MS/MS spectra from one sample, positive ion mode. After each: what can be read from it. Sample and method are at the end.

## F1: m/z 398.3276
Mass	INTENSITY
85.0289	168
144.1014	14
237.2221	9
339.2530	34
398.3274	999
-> Fragments are those of a acylcarnitine. Mass fits CAR 16:1, C23H43NO4, as [M+H]+. The chain is known only by its carbons and double bonds. tR 481 s.

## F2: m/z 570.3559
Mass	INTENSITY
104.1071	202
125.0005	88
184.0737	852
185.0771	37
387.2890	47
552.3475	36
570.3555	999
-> lysophosphatidylcholine; LPC 22:5; C30H52NO7P; [M+H]+. tR 490 s.

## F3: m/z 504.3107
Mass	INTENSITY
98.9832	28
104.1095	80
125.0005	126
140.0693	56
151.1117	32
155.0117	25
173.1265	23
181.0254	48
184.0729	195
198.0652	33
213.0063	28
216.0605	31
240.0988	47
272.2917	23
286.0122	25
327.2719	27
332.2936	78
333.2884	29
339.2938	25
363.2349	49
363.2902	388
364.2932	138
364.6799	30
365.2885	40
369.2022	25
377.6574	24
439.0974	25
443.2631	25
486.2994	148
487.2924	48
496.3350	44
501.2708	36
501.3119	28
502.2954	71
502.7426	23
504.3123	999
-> Ion formula C25H47NO7P+; adduct and structure open. tR 491 s.

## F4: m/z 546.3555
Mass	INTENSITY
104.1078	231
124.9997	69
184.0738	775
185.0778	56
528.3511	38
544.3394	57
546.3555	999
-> lysophosphatidylcholine; LPC 20:3; C28H52NO7P; [M+H]+. tR 496 s.

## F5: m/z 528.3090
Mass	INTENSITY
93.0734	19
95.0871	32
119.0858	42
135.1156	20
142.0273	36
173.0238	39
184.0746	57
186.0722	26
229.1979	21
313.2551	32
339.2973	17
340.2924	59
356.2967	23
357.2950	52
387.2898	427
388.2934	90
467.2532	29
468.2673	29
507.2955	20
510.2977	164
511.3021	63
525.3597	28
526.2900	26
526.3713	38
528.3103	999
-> Ion formula C27H47NO7P+; adduct and structure open. tR 498 s.

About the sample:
Organism: Mus musculus
Acquired on: maXis
Sample: material: placenta; treatment: Streptococcus with PIC
Title: CalTech murine model autism study
Tags: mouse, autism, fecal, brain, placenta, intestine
